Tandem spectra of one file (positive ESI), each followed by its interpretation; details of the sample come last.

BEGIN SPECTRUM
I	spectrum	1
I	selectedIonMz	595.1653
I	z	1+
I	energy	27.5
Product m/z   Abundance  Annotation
   121.0284          39   C7H5O2+
   294.0516          26 C17H10O5+•
   295.0594          97 C17H11O5+
   307.0594          56 C18H11O5+
   308.0673          19 C18H12O5+•
   309.0749          16 C18H13O5+
   321.0750          29 C19H13O5+
   325.0699         100 C18H13O6+
   335.0901          17
   337.0697          60 C19H13O6+
   349.0697          30
   351.0856          22 C20H15O6+
   355.0796          15
   361.0692          17
   379.0800          46
   391.0798          26
   403.0803          18
   409.0907          30
   427.1019          25 C22H19O9+ (C5H12O6 lost)
   439.1010          20
   457.1120          66 C23H21O10+ (C4H10O5 lost)
   475.1222          15 C23H23O11+ (C4H8O4 lost)
   481.1119          15 C25H21O10+ (C2H10O5 lost)
   499.1217          15
   511.1229          17 C26H23O11+ (CH8O4 lost)
   523.1224          16 C27H23O11+ (H8O4 lost)
   541.1329          20 C27H25O12+ (3 H2O lost)
   559.1433          18 C27H27O13+ (2 H2O lost)
END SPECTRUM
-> [M+H]+ of Vicenin 2 (C27H30O15); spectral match. c1cc(O)ccc1-c1cc(=O)c2c(O)c(C3OC(CO)C(O)C(O)C3O)c(O)c(C3OC(CO)C(O)C(O)C3O)c2o1.

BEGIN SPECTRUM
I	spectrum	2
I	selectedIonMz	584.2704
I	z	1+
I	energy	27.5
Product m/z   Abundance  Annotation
    69.0342           2
    85.0289           6   C4H5O2+
    91.0547           2
    94.0416           2
    97.0289           2
   103.0545           6     C8H7+
   105.0701           4     C8H9+
   107.0495           2
   121.0648           2
   122.0363           5
   131.0491          11    C9H7O+
   133.0647          16    C9H9O+
   135.0803           6   C9H11O+
   137.0596         100   C8H9O2+
   145.0647           5   C10H9O+
   151.0753           5  C9H11O2+
   157.0646           1
   163.0751          25 C10H11O2+
   171.0803           2
   174.0676           1
   175.0751           2
   189.0907           3
   203.1063           3
   235.1120           1
   263.1056           2
   295.1324           9 C19H19O3+
   327.1585          18 C20H23O4+
   345.1700           2
END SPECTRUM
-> Likely formula C28H38O12 ([M+NH4]+, ion C28H42NO12+). Class: Lignan glycosides. Confidence 0.97.

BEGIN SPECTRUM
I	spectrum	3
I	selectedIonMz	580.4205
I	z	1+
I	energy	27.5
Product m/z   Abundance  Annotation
    55.0550          37     C4H7+
    57.0342          28    C3H5O+
    67.0549          91     C5H7+
    69.0706          18     C5H9+
    79.0548          69     C6H7+
    81.0341          69    C5H5O+
    81.0704         100     C6H9+
    83.0497          14    C5H7O+
    83.0858          14    C6H11+
    85.0289          28   C4H5O2+
    91.0546          76     C7H7+
    93.0700          79     C7H9+
    95.0494          36    C6H7O+
    95.0860          62    C7H11+
   105.0700          36     C8H9+
   107.0858          28    C8H11+
   109.1014          12    C8H13+
   111.0805          12   C7H11O+
   117.0695          10     C9H9+
   119.0858          33    C9H11+
   121.1014          13    C9H13+
   131.0857          16   C10H11+
   133.1014          15   C10H13+
   193.1219          16 C12H17O2+
   211.1323          28 C12H19O3+
   285.1689          36 C15H25O5+
   335.2577          82 C21H35O3+
   545.3826          65 C33H53O6+ (H2O + NH3 lost)
END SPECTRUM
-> Likely formula C33H54O7 ([M+NH4]+, ion C33H58NO7+). Confidence 0.99.

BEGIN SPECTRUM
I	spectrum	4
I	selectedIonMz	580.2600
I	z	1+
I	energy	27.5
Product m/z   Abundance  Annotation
    55.0550          30     C4H7+
    59.0499           8    C3H7O+
    69.0342          14    C4H5O+
    69.0706          12     C5H9+
    71.0497           5    C4H7O+
    81.0341          10    C5H5O+
    83.0497          36    C5H7O+
    85.0289          41   C4H5O2+
    95.0492           5    C6H7O+
    97.0288          20   C5H5O2+
    97.0652           6    C6H9O+
    99.0443          26   C5H7O2+
   101.0600         100   C5H9O2+
   103.0393          40   C4H7O3+
   107.0857           5    C8H11+
   109.0287          11   C6H5O2+
   109.1013           6    C8H13+
   119.0705           6  C5H11O3+
   127.0390          42   C6H7O3+
   135.0804          24   C9H11O+
   137.0960          14   C9H13O+
   145.0494          18   C6H9O4+
   153.1273          18  C10H17O+
   163.0600          14  C6H11O5+
   195.1377          15 C12H19O2+
   239.1273          32 C13H19O4+
   263.1122           8 C11H19O7+
   307.1017           7 C12H19O9+
END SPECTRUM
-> Likely formula C25H38O14 ([M+NH4]+, ion C25H42NO14+). Confidence 0.99.

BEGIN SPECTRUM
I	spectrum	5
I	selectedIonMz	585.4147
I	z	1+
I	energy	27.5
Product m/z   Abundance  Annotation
    55.0551          39     C4H7+
    67.0550          43     C5H7+
    69.0706          25     C5H9+
    79.0547          37     C6H7+
    81.0341          14    C5H5O+
    81.0704          51     C6H9+
    83.0860          30    C6H11+
    91.0546          43     C7H7+
    93.0702          41     C7H9+
    95.0495          46    C6H7O+
    95.0859          31    C7H11+
   105.0701          42     C8H9+
   107.0494          19    C7H7O+
   107.0859          27    C8H11+
   109.0650          15    C7H9O+
   109.1014          14    C8H13+
   117.0700          17     C9H9+
   119.0856          35    C9H11+
   121.1012          19    C9H13+
   131.0854          24   C10H11+
   133.1011          26   C10H13+
   145.1011          27   C11H13+
   147.1167          15   C11H15+
   149.0959          27  C10H13O+
   159.1166          13   C12H15+
   163.1114          31  C11H15O+
   275.2001         100 C18H27O2+
   293.2106          67 C18H29O3+
END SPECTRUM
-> The ion is C36H57O6+. Confidence 0.94.

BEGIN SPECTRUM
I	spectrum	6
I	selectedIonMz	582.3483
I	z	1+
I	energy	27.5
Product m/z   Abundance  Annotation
    55.0550          43     C4H7+
    57.0343          13    C3H5O+
    67.0549          38     C5H7+
    69.0706          14     C5H9+
    71.0861          17    C5H11+
    79.0547          29     C6H7+
    81.0340          24    C5H5O+
    81.0704          44     C6H9+
    83.0496          16    C5H7O+
    83.0860          27    C6H11+
    91.0546          22     C7H7+
    93.0703          28     C7H9+
    95.0494          35    C6H7O+
    95.0857          19    C7H11+
    97.1015          34    C7H13+
   105.0701          13     C8H9+
   107.0858          31    C8H11+
   111.0444          15   C6H7O2+
   111.0807          12   C7H11O+
   119.0854          17    C9H11+
   121.1013          13    C9H13+
   125.0960          26   C8H13O+
   163.1115          27  C11H15O+
   189.1117          14  C9H17O4+
   275.2001          33 C18H27O2+
   293.2105          58 C18H29O3+
   367.2470          70
   385.2575         100 C21H37O6+ (C6H15NO6 lost)
END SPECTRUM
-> Likely formula C27H48O12 ([M+NH4]+, ion C27H52NO12+). Confidence 0.99.

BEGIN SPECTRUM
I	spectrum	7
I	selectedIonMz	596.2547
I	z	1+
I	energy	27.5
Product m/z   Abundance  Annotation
    57.0342           5    C3H5O+
    69.0342           4
    75.0446           2
    81.0339           2
    85.0288           9   C4H5O2+
    97.0286           3
   102.0467           1
   103.0544          28     C8H7+
   105.0700           3
   109.0284           1
   127.0389           2
   130.0411           4
   131.0490         100    C9H7O+
   133.0647           4    C9H9O+
   137.0595           4
   148.0516          48  C9H8O2+•
   160.0519           1
   161.0594           7  C10H9O2+
   162.0672           4
   163.0750          47 C10H11O2+
   165.0905           1
   175.0750           2
   181.0851           1
   201.0910           1
   219.1021           2
   237.1116          24 C13H17O4+
   255.1213           2
   399.1637           6 C19H27O9+ (C6H15NO6 lost)
END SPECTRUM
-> Likely formula C25H38O15 ([M+NH4]+, ion C25H42NO15+). Confidence 0.99.

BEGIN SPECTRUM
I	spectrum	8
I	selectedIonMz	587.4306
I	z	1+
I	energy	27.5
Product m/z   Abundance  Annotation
    55.0550          66     C4H7+
    67.0549          73     C5H7+
    69.0704          34     C5H9+
    79.0547          84     C6H7+
    81.0704         100     C6H9+
    83.0860          32    C6H11+
    91.0545          83     C7H7+
    93.0703          56     C7H9+
    95.0495          48    C6H7O+
    95.0860          47    C7H11+
    97.1014          28    C7H13+
   105.0702          60     C8H9+
   107.0860          47    C8H11+
   109.0646          14    C7H9O+
   109.1010          26    C8H13+
   117.0699          15     C9H9+
   119.0856          44    C9H11+
   121.1012          28    C9H13+
   125.0966          11   C8H13O+
   129.0697          16    C10H9+
   133.1014          31   C10H13+
   145.1011          41   C11H13+
   147.1166          15   C11H15+
   157.1009          12   C12H13+
   163.1117          15  C11H15O+
   291.1948          15 C18H27O3+
   293.2100          40
   569.4170          30
END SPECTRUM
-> The ion is C36H59O6+. Confidence 0.93.

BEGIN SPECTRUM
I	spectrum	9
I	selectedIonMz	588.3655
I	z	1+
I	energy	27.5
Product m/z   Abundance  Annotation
    60.0815           9   C3H10N+
    71.0736           4
    86.0969          47   C5H12N+
    98.9843           3
   104.1072           4  C5H14NO+
   124.9997          34  C2H6O4P+
   184.0730         100 C5H15NO4P+
   588.3659           5 precursor
END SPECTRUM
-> Lipid PC 22:3 (C30H54NO8P, [M+H]+); chains and positions are not fixed. Confidence 0.93.

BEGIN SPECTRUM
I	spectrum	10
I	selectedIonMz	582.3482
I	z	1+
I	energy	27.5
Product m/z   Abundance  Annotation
    55.0551          23     C4H7+
    57.0343          19    C3H5O+
    67.0549          71     C5H7+
    69.0705          33     C5H9+
    79.0547          39     C6H7+
    81.0704         100     C6H9+
    83.0861          22    C6H11+
    91.0546          35     C7H7+
    93.0702          54     C7H9+
    95.0858          33    C7H11+
    97.0650          17    C6H9O+
   105.0702          29     C8H9+
   107.0857          38    C8H11+
   109.1014          28    C8H13+
   117.0700          16     C9H9+
   119.0856          23    C9H11+
   121.1012          21    C9H13+
   131.0856          20   C10H11+
   133.1011          26   C10H13+
   145.1009          14   C11H13+
   149.1324          25   C11H17+
   159.1166          24   C12H15+
   177.1272          17  C12H17O+
   229.1430          24 C12H21O4+
   269.1742          88 C15H25O4+
   275.2000          25 C18H27O2+
   349.2367          60
   367.2470          49
END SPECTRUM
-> Likely formula C27H48O12 ([M+NH4]+, ion C27H52NO12+). Confidence 0.95.

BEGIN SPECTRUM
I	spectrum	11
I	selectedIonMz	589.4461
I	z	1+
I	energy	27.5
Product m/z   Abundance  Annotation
    55.0550          24     C4H7+
    57.0706          25     C4H9+
    67.0549          58     C5H7+
    69.0705          25     C5H9+
    71.0863          28    C5H11+
    79.0547          61     C6H7+
    81.0340          23    C5H5O+
    81.0703          63     C6H9+
    83.0860          19    C6H11+
    85.1018          45    C6H13+
    91.0545          47     C7H7+
    93.0703          64     C7H9+
    95.0497          29    C6H7O+
    95.0860          50    C7H11+
    99.0808          21   C6H11O+
   105.0704          29     C8H9+
   107.0493          19    C7H7O+
   107.0858          37    C8H11+
   109.1016          15    C8H13+
   113.0965          34   C7H13O+
   119.0853          21    C9H11+
   121.1012          28    C9H13+
   133.1008          15   C10H13+
   135.1172          26   C10H15+
   165.1271          52  C11H17O+
   179.1432          56  C12H19O+
   277.2157         100 C18H29O2+
   295.2265         100 C18H31O3+
END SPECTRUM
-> The ion is C36H61O6+. Confidence 1.00.

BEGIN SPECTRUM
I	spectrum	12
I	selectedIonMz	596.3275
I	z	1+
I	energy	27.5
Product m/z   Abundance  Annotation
    55.0186          14    C3H3O+
    55.0550          68     C4H7+
    57.0342          26    C3H5O+
    67.0549         100     C5H7+
    69.0705          12     C5H9+
    79.0547          36     C6H7+
    81.0340          19    C5H5O+
    81.0704          41     C6H9+
    83.0497          14    C5H7O+
    83.0861          24    C6H11+
    85.0288          29   C4H5O2+
    91.0546          19     C7H7+
    93.0701          20     C7H9+
    95.0859          15    C7H11+
    97.1014          45    C7H13+
   105.0702           6     C8H9+
   107.0857          19    C8H11+
   109.1014          90    C8H13+
   119.0855          12    C9H11+
   125.0963          27   C8H13O+
   163.1116          11  C11H15O+
   173.1167          28  C9H17O3+
   227.1269           7
   229.1430          41 C12H21O4+
   257.1374          16
   283.1537          13 C15H23O5+
   301.1646          37 C15H25O6+
   319.1756           7 C15H27O7+
END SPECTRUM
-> Likely formula C27H46O13 ([M+NH4]+, ion C27H50NO13+). Confidence 0.93.

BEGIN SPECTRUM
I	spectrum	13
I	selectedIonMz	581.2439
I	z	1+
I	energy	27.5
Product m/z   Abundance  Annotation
    55.0186           1
    57.0343           7    C3H5O+
    69.0341           2
    75.0446           3
    79.0547           2
    85.0288           4
    98.9756           2
   103.0544           2
   105.0702          27     C8H9+
   107.0494           3
   116.9861           2
   119.0489           2
   133.0647          52    C9H9O+
   137.0596         100   C8H9O2+
   147.0439           5   C9H7O2+
   148.0474           2
   163.0751           4 C10H11O2+
   165.0909          24 C10H13O2+
   175.0749           4 C11H11O2+
   177.0066           3
   177.0907           2
   181.0861           2
   183.1014          10 C10H15O3+
   203.1065           2
   221.1173           2
   229.0727           2
   239.1274           2
   257.1379          33 C13H21O5+
END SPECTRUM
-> The ion is C25H41O15+. Confidence 1.00.

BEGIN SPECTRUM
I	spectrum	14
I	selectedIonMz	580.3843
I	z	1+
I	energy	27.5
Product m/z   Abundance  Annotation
    53.0393          15     C4H5+
    55.0550          34     C4H7+
    67.0549          98     C5H7+
    69.0341          36    C4H5O+
    69.0705          34     C5H9+
    79.0548          35     C6H7+
    81.0340          70    C5H5O+
    81.0704         100     C6H9+
    83.0860          17    C6H11+
    85.0289          21   C4H5O2+
    91.0545          29     C7H7+
    93.0702          43     C7H9+
    95.0493          14    C6H7O+
    95.0858          69    C7H11+
    97.0289          35   C5H5O2+
   105.0703          28     C8H9+
   107.0857          24    C8H11+
   109.1014          29    C8H13+
   119.0854          26    C9H11+
   121.0646          21    C8H9O+
   121.1011          19    C9H13+
   123.1170          16    C9H15+
   131.0854          17   C10H11+
   133.1009          15   C10H13+
   263.2372          13  C18H31O+
   371.2569          28 C24H35O3+
   389.2677          32 C24H37O4+ (C8H17NO4 lost)
   407.2785          32 C24H39O5+ (C8H15NO3 lost)
END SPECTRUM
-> Likely formula C32H50O8 ([M+NH4]+, ion C32H54NO8+). Confidence 0.98.

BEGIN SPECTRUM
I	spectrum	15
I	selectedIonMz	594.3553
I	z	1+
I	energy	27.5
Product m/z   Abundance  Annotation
    55.0551           1
    67.0549           4     C5H7+
    69.0706           1
    79.0548           3
    81.0341           1
    81.0703           3
    91.0548           3
    92.0866           1
    95.0492           1
    95.0860           1
    98.9844           5    H4O4P+
   105.0704           1
   107.0859           2
   119.0856           1
   124.9999          16  C2H6O4P+
   131.0859           1
   133.1010           1
   134.0962          16   C9H12N+
   144.0807           7  C10H10N+
   145.0883           4
   160.1119         100  C11H14N+
   178.1227           6 C11H16NO+
   258.0886          72 C11H17NO4P+
   275.2002           1
   541.3507           3
   559.3637           1
   576.3433           1
   594.3508           4 precursor
END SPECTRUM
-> Level 4: C32H52NO7P | [M+H]+.

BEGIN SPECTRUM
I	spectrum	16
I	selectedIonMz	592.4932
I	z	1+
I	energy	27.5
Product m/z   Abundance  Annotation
    55.0550           9     C4H7+
    57.0706          16     C4H9+
    67.0549          21     C5H7+
    69.0706          15     C5H9+
    79.0547          17     C6H7+
    81.0339           8    C5H5O+
    81.0702          31     C6H9+
    83.0861           7    C6H11+
    85.1018          38    C6H13+
    91.0547          16     C7H7+
    93.0701          18     C7H9+
    95.0497           9    C6H7O+
    95.0860          20    C7H11+
    97.1013           5    C7H13+
   105.0701           8     C8H9+
   107.0494           8    C7H7O+
   107.0859           7    C8H11+
   109.1017           5    C8H13+
   113.0963          35   C7H13O+
   119.0857           5    C9H11+
   147.1168           5   C11H15+
   149.0954           7  C10H13O+
   161.8985           5
   163.1119           5  C11H15O+
   165.1268          52  C11H17O+
   277.2157          38 C18H29O2+
   295.2261         100 C18H31O3+
   466.6854           5
END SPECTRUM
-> Likely formula C36H62O5 ([M+NH4]+, ion C36H66NO5+). Confidence 0.76.

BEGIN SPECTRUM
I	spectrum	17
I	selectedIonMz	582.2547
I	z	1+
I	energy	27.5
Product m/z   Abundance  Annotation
    67.0547           1
    69.0342           3
    85.0290          10   C4H5O2+
    91.0547           4
    97.0286           2
   105.0698           2
   116.0165           2
   127.0389           1
   129.0695           9    C10H9+
   131.0490           2
   131.0855           9   C10H11+
   137.0596          20   C8H9O2+
   141.0695           8    C11H9+
   153.0187           2
   157.0649           7   C11H9O+
   158.0725           5
   159.0804           9  C11H11O+
   163.0749           2
   169.0644           6   C12H9O+
   170.0731           2
   174.0674          23 C11H10O2+•
   175.0749           6 C11H11O2+
   186.0676           5
   189.0906          35 C12H13O2+
   191.1062           1
   201.0906          16 C13H13O2+
   219.1012         100 C13H15O3+
   343.1523           3
END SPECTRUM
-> Likely formula C28H36O12 ([M+NH4]+, ion C28H40NO12+). Class: Lignan glycosides. Confidence 0.99.

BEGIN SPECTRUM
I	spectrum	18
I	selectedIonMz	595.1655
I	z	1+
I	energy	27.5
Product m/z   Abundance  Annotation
    85.0289           9   C4H5O2+
   121.0285          13   C7H5O2+
   137.0232          14   C7H5O3+
   283.0594          14 C16H11O5+
   287.0546           9 C15H11O6+
   295.0598          29 C17H11O5+
   299.0545          71 C16H11O6+
   300.0622          38 C16H12O6+•
   307.0603          13 C18H11O5+
   311.0545          19 C17H11O6+
   313.0700          30 C17H13O6+
   321.0751           9 C19H13O5+
   325.0700          30 C18H13O6+
   329.0648         100 C17H13O7+
   337.0698          17 C19H13O6+
   339.0856          17 C19H15O6+
   349.0700          10
   353.0652          23 C19H13O7+
   367.0811          10 C20H15O7+
   379.0797          12
   383.0746           8
   395.0751           9
   413.0855          20 C21H17O9+ (C6H14O6 lost)
   431.0968          19 C21H19O10+ (C6H12O5 lost)
   433.1124          14 C21H21O10+ (C6H10O5 lost)
   449.1067          78 C21H21O11+ (C6H10O4 lost)
   457.1132          13
   595.1638          27 precursor
END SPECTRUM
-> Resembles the [M+H]+ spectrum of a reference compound (CC1OC(Oc2ccccc2-c2cc(=O)c3c(O)cc(O)c(C4OC(CO)C(O)C(O)C4O)c3o2)C(O)C(O)C1O, m/z 579.1708); the precursor differs by +O. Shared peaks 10, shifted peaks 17. That gives C27H30O15 ([M+H]+). Likely change: an extra oxygen (hydroxylated or oxidized form). Treat the relationship as a lead only.

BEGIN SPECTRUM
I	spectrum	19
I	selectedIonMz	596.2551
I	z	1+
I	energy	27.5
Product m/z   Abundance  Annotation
    57.0343           7    C3H5O+
    61.0291           3
    69.0342           5    C4H5O+
    81.0340           3
    85.0289          25   C4H5O2+
    97.0287           8   C5H5O2+
    99.0443           4
   103.0545          27     C8H7+
   105.0699           2
   109.0286           3
   117.0548           4   C5H9O3+
   123.0439           3
   127.0390           5   C6H7O3+
   130.0412           4
   131.0490         100    C9H7O+
   133.0647           3
   137.0598           4   C8H9O2+
   145.0495           4   C6H9O4+
   148.0517          48  C9H8O2+•
   161.0595           9  C10H9O2+
   162.0670           4
   163.0750          50 C10H11O2+
   166.0622           4
   175.0754           2
   181.0853           3
   237.1117          30 C13H17O4+
   255.1221           8 C13H19O5+
   399.1644           5 C19H27O9+ (C6H15NO6 lost)
END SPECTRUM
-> Likely formula C25H38O15 ([M+NH4]+, ion C25H42NO15+). Confidence 0.97.

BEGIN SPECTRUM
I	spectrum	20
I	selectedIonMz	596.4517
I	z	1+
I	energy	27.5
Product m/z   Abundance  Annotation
    55.0550          18     C4H7+
    57.0342           9    C3H5O+
    67.0550          72     C5H7+
    69.0704          13     C5H9+
    71.0497          13    C4H7O+
    79.0548          37     C6H7+
    81.0704         100     C6H9+
    83.0860          10    C6H11+
    85.0653           9    C5H9O+
    91.0547          26     C7H7+
    93.0703          40     C7H9+
    95.0860          27    C7H11+
    97.0650           4
   105.0701          17     C8H9+
   107.0858          18    C8H11+
   109.1013          14    C8H13+
   119.0857           5    C9H11+
   121.1011          15    C9H13+
   123.1167          10    C9H15+
   131.0854           5   C10H11+
   133.1012          12   C10H13+
   151.1118           4
   269.1757           5 C15H25O4+
   301.2006          11 C16H29O5+
   335.2573          18 C21H35O3+
   503.3719          71 C31H51O5+ (C3H11NO2 lost)
   529.3823           3
   561.4135          40 C34H57O6+ (H2O + NH3 lost)
END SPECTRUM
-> Likely formula C34H58O7 ([M+NH4]+, ion C34H62NO7+). Confidence 0.91.

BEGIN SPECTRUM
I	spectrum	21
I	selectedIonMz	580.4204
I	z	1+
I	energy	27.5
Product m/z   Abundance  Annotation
    55.0551          42     C4H7+
    57.0343          37    C3H5O+
    67.0549         100     C5H7+
    69.0706          25     C5H9+
    79.0548          89     C6H7+
    81.0340          83    C5H5O+
    81.0703          88     C6H9+
    83.0497          26    C5H7O+
    83.0859          28    C6H11+
    85.0289          27   C4H5O2+
    91.0544          65     C7H7+
    93.0703          72     C7H9+
    95.0494          28    C6H7O+
    95.0858          51    C7H11+
   105.0701          44     C8H9+
   107.0860          30    C8H11+
   119.0855          39    C9H11+
   121.1012          31    C9H13+
   129.0699          12    C10H9+
   131.0853          30   C10H11+
   133.1010          25   C10H13+
   147.1170          14   C11H15+
   193.1227          35 C12H17O2+
   211.1323          52 C12H19O3+
   267.1591          13 C15H23O4+
   285.1692          70 C15H25O5+
   335.2578          70 C21H35O3+
   545.3809          73
END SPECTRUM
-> Likely formula C33H54O7 ([M+NH4]+, ion C33H58NO7+). Confidence 0.99.

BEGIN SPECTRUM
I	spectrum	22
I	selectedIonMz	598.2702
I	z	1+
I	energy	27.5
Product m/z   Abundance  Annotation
    55.0186           1
    57.0343           5    C3H5O+
    69.0341           1
    75.0446           2
    79.0547           1
    85.0289           4
    97.0287           2
   103.0547           1
   105.0701          25     C8H9+
   107.0493           2
   122.0363           1
   133.0647          54    C9H9O+
   137.0595         100   C8H9O2+
   163.0751           5 C10H11O2+
   165.0908          28 C10H13O2+
   175.0748           4
   177.0905           1
   181.0855           2
   183.1013          10 C10H15O3+
   203.1064           2
   209.1172           1
   221.1171           3
   239.1275           2
   257.1378          52 C13H21O5+
END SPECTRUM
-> Likely formula C25H40O15 ([M+NH4]+, ion C25H44NO15+). Confidence 1.00.

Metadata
Study organism: Cycas revoluta
Acquired on: Q Exactive
Project: Reference metabolome of Cycas revoluta, several tissues, redundant spectra removed
